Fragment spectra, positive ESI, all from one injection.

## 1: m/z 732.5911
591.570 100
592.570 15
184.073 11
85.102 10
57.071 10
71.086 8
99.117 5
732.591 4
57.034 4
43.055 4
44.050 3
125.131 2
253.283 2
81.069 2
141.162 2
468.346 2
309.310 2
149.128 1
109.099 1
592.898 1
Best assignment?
Ion formula C41H83NO7P+; adduct and structure open. Confidence 0.98.
Peak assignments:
  57.034 = C3H5O+
  57.071 = C4H9+
  71.086 = C5H11+
  85.102 = C6H13+
  99.117 = C7H15+
  184.073 = C5H15NO4P+
  591.570 = C39H75O3+ (loss of C2H8NO4P)
  732.591 = C41H83NO7P+ (precursor)

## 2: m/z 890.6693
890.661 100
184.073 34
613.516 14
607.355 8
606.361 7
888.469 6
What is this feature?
No annotation.

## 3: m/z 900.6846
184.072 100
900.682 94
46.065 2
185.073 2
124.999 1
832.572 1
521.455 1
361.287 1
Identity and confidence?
Ion formula C54H95NO7P+; adduct and structure open. Confidence 0.93.
Peak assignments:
  184.072 = C5H15NO4P+
  900.682 = C54H95NO7P+ (precursor)

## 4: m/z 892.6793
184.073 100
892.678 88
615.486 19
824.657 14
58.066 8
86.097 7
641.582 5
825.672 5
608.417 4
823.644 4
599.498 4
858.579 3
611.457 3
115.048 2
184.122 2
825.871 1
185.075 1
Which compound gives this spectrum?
PC 44:5, C52H94NO8P, [M+H]+; phosphatidylcholine by its class-specific fragments.
Peak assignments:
  58.066 = C3H8N+
  86.097 = C5H12N+
  184.073 = C5H15NO4P+
  824.657 = C48H91NO7P+ (loss of C4H4O)
  825.672 = C49H94O7P+ (loss of C3HNO)
  892.678 = C52H95NO8P+ (precursor)

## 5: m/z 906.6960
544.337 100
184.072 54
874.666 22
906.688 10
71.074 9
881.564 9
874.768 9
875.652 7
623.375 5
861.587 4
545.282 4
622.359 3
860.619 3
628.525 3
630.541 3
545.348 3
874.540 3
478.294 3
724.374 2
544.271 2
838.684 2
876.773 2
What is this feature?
Formula only (level 4): ion C53H97NO8P+; adduct uncertain.
Peak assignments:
  184.072 = C5H15NO4P+
  544.337 = C28H51NO7P+
  874.666 = C52H93NO7P+ (loss of CH4O)
  875.652 = C52H92O8P+ (loss of CH5N)
  906.688 = C53H97NO8P+ (precursor)

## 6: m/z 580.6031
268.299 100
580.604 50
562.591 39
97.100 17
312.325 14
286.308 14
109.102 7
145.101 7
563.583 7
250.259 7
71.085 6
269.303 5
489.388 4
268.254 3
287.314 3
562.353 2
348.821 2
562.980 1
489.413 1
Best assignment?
C38H78NO2+; most likely C38H77NO2 as [M+H]+. No structure assigned. Confidence 0.94.
Peak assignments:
  71.085 = C5H11+
  97.100 = C7H13+
  109.102 = C8H13+
  268.299 = C18H38N+
  286.308 = C18H40NO+
  312.325 = C20H42NO+
  562.591 = C38H76NO+ (loss of H2O)
  580.604 = C38H78NO2+ (precursor)
Candidates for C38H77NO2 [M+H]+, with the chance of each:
  0.29 N-[(2S,3R)-3-hydroxyoctadecan-2-yl]icosanamide, CCCCCCCCCCCCCCCCCCCC(=O)NC(C)C(O)CCCCCCCCCCCCCCC
  0.10 N-(1-hydroxyoctadecan-2-yl)icosanamide, CCCCCCCCCCCCCCCCCCCC(=O)NC(CO)CCCCCCCCCCCCCCCC
  0.61 not listed

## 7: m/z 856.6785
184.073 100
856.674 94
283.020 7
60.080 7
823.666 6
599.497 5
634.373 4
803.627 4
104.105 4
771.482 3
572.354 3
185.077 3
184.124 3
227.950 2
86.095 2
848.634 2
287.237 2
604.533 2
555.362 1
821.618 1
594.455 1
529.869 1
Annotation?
Precursor ion composition C49H95NO8P+; no structure assigned.
Peak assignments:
  60.080 = C3H10N+
  184.073 = C5H15NO4P+
  856.674 = C49H95NO8P+ (precursor)

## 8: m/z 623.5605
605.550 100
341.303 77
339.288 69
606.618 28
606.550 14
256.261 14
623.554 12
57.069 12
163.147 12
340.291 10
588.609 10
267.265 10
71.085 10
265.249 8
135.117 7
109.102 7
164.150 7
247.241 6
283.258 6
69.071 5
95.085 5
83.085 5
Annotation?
Ion formula probably C39H75O5+.
Peak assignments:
  57.069 = C4H9+
  69.071 = C5H9+
  71.085 = C5H11+
  83.085 = C6H11+
  95.085 = C7H11+
  135.117 = C10H15+
  163.147 = C12H19+
  247.241 = C18H31+
  339.288 = C21H39O3+
  341.303 = C21H41O3+
  605.550 = C39H73O4+ (loss of H2O)
  623.554 = C39H75O5+ (precursor)

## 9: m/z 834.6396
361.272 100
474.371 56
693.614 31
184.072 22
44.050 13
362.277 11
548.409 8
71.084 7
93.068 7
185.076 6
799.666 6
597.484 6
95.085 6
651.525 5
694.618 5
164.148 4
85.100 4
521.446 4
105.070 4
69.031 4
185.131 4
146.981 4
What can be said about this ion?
Ion formula C49H89NO7P+; adduct and structure open. Confidence 0.92.
Peak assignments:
  44.050 = C2H6N+
  71.084 = C5H11+
  93.068 = C7H9+
  95.085 = C7H11+
  184.072 = C5H15NO4P+
  361.272 = C23H37O3+
  474.371 = C26H53NO4P+
  548.409 = C29H59NO6P+

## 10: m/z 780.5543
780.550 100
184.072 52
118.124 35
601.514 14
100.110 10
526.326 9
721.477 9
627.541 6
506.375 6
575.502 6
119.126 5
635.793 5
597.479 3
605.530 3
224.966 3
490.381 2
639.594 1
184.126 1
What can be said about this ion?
C44H79NO8P+; most likely C44H78NO8P as [M+H]+. No structure assigned. Likely class: Glycerophospholipids. Confidence 0.99.
Peak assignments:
  184.072 = C5H15NO4P+
  506.375 = C30H53NO3P+
  526.326 = C28H49NO6P+
  575.502 = C37H67O4+
  721.477 = C41H70O8P+ (loss of C3H9N)
  780.550 = C44H79NO8P+ (precursor)

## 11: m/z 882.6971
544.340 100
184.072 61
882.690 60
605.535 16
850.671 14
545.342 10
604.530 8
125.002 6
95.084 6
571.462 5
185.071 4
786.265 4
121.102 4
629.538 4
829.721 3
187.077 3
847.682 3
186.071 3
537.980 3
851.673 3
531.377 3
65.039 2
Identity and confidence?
The ion is best explained as C51H97NO8P+.
Peak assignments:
  95.084 = C7H11+
  184.072 = C5H15NO4P+
  544.340 = C28H51NO7P+
  604.530 = C38H70NO4+
  850.671 = C50H93NO7P+ (loss of CH4O)
  882.690 = C51H97NO8P+ (precursor)

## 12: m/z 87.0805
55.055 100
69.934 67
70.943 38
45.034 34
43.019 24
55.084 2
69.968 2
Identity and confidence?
C5H11O+; most likely C5H10O as [M+H]+. No structure assigned. Likely class: Organooxygen compounds. Confidence 0.97.
Peak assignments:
  43.019 = C2H3O+ (loss of C3H8)
  45.034 = C2H5O+ (loss of C3H6)
  55.055 = C4H7+ (loss of CH4O)

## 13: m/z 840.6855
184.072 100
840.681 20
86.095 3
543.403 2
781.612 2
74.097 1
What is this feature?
Precursor ion composition C49H95NO7P+; no structure assigned.
Peak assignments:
  184.072 = C5H15NO4P+
  840.681 = C49H95NO7P+ (precursor)

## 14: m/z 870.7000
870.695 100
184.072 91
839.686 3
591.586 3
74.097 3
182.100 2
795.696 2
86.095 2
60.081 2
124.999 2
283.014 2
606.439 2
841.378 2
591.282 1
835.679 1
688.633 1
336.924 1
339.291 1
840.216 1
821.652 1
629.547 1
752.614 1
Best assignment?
C50H97NO8P+; most likely C50H96NO8P as [M+H]+. No structure assigned. Confidence 0.94.
Peak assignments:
  184.072 = C5H15NO4P+
  870.695 = C50H97NO8P+ (precursor)

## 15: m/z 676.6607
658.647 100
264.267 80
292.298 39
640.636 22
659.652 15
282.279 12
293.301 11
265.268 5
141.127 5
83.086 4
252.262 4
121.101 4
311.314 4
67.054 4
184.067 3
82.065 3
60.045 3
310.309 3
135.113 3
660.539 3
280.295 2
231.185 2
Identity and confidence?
[M+H]+ of Cer 44:2;O2, C44H85NO3 (rule-based lipid annotation). Only the total of carbons and double bonds is known.
Peak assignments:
  83.086 = C6H11+
  121.101 = C9H13+
  141.127 = C9H17O+
  264.267 = C18H34N+
  282.279 = C18H36NO+
  292.298 = C20H38N+
  640.636 = C44H82NO+ (loss of 2 H2O)
  658.647 = C44H84NO2+ (loss of H2O)

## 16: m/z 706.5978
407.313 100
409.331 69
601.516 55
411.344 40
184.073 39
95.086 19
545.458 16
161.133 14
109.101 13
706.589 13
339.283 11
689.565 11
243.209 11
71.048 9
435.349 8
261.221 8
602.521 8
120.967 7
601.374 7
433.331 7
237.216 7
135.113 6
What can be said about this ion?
Level 3: TG 40:3 | C43H76O6 | [M+NH4]+.
Peak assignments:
  71.048 = C4H7O+
  95.086 = C7H11+
  109.101 = C8H13+
  161.133 = C12H17+
  243.209 = C18H27+
  261.221 = C18H29O+
  407.313 = C25H43O4+
  409.331 = C25H45O4+
  411.344 = C25H47O4+
  433.331 = C27H45O4+
  435.349 = C27H47O4+
  545.458 = C35H61O4+ (loss of C8H19NO2)
  601.516 = C39H69O4+ (loss of C4H11NO2)
  689.565 = C43H77O6+ (loss of NH3)
  706.589 = C43H80NO6+ (precursor)

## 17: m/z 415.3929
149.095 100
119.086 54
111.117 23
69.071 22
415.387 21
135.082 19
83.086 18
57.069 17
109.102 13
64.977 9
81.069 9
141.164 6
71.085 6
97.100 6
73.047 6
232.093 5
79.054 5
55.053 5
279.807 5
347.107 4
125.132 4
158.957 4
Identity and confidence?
C29H51O+; most likely C29H50O as [M+H]+. No structure assigned. Likely class: Prenol lipids. Confidence 0.93.
Peak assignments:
  55.053 = C4H7+
  57.069 = C4H9+
  69.071 = C5H9+
  71.085 = C5H11+
  79.054 = C6H7+
  81.069 = C6H9+
  83.086 = C6H11+
  109.102 = C8H13+
  111.117 = C8H15+
  119.086 = C9H11+
  125.132 = C9H17+
  141.164 = C10H21+
  149.095 = C10H13O+
Candidates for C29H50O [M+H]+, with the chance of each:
  0.08 Cc1cc(C)c2c(c1C)CCC(C)(CCCC(C)CCCC(C)CCCC(C)C)O2
  0.08 Cc1cc(C)c2c(c1C)OC(C)(CCCC(C)CCCC(C)CCCC(C)C)CC2
  0.04 Cc1cc2c(c(C)c1C)OC(C)(CCCC(C)CCCC(C)CCCC(C)C)CC2
  0.80 not listed

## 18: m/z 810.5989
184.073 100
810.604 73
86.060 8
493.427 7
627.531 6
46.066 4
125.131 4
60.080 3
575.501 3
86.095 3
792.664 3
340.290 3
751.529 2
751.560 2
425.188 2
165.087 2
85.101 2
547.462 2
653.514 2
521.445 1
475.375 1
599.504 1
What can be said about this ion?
[M+H]+ of PC 38:4, C46H84NO8P. Confidence 0.94.
Peak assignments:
  46.066 = C2H8N+
  86.060 = C4H8NO+
  184.073 = C5H15NO4P+
  627.531 = C41H71O4+ (loss of C5H14NO4P)
  810.604 = C46H85NO8P+ (precursor)

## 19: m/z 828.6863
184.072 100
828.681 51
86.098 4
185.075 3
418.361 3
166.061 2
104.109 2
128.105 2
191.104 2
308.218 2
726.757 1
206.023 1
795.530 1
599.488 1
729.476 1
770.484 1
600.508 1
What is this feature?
Level 3: PC O-40:2 | C48H94NO7P | [M+H]+.
Peak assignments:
  184.072 = C5H15NO4P+
  828.681 = C48H95NO7P+ (precursor)

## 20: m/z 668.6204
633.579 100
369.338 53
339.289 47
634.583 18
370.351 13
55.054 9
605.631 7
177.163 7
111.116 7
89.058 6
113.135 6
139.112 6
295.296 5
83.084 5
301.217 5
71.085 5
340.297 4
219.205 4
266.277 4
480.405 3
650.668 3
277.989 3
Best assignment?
Head-group and chain ions give diacylglycerol: DG 18:1_20:0, C41H78O5, [M+NH4]+.
Peak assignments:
  55.054 = C4H7+
  71.085 = C5H11+
  83.084 = C6H11+
  111.116 = C8H15+
  139.112 = C9H15O+
  177.163 = C13H21+
  301.217 = C20H29O2+
  339.289 = C21H39O3+
  369.338 = C23H45O3+
  633.579 = C41H77O4+ (loss of H2O + NH3)

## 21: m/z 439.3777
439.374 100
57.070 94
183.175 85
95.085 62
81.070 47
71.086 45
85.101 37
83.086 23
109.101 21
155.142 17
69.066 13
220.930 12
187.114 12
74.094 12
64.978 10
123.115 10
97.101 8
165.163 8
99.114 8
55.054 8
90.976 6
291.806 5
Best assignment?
C27H51O4+; most likely C27H52O5 as [M+H-H2O]+. No structure assigned. Likely class: Glycerolipids. Confidence 0.91.
Peak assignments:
  55.054 = C4H7+
  57.070 = C4H9+
  71.086 = C5H11+
  81.070 = C6H9+
  83.086 = C6H11+
  85.101 = C6H13+
  95.085 = C7H11+
  97.101 = C7H13+
  109.101 = C8H13+
  155.142 = C10H19O+
  165.163 = C12H21+
  183.175 = C12H23O+
  439.374 = C27H51O4+ (precursor)

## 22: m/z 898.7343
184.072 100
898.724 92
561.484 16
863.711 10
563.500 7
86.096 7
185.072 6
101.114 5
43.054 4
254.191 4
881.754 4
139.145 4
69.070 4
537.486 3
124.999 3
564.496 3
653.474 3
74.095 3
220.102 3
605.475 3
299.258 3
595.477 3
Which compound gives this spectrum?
No annotation.

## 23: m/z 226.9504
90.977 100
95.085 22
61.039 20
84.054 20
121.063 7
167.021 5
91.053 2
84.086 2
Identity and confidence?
Unknown.

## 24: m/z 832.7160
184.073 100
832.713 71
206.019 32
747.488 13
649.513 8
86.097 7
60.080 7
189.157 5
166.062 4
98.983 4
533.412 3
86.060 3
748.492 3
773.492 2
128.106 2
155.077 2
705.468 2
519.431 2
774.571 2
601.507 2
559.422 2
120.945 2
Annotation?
ether phosphatidylcholine; PC O-40:0; C48H98NO7P; [M+H]+. Only the total of carbons and double bonds is known.
Peak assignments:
  60.080 = C3H10N+
  86.097 = C5H12N+
  166.062 = C5H13NO3P+
  184.073 = C5H15NO4P+
  649.513 = C36H74O7P+ (loss of C12H25N)
  832.713 = C48H99NO7P+ (precursor)

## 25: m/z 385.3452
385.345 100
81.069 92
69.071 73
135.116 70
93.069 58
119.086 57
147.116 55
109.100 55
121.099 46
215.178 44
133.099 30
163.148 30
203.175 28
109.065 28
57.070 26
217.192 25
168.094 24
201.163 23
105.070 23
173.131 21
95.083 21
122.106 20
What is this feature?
Ion formula C27H45O+; adduct and structure open. Confidence 0.98.
Peak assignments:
  57.070 = C4H9+
  69.071 = C5H9+
  81.069 = C6H9+
  93.069 = C7H9+
  105.070 = C8H9+
  109.065 = C7H9O+
  109.100 = C8H13+
  119.086 = C9H11+
  135.116 = C10H15+
  147.116 = C11H15+
  163.148 = C12H19+
  201.163 = C15H21+ (loss of C12H24O)
  215.178 = C16H23+ (loss of C11H22O)
  385.345 = C27H45O+ (precursor)

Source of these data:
Organism or sample type: Homo sapiens
Instrument: 6545 Q-TOF LC/MS
Project: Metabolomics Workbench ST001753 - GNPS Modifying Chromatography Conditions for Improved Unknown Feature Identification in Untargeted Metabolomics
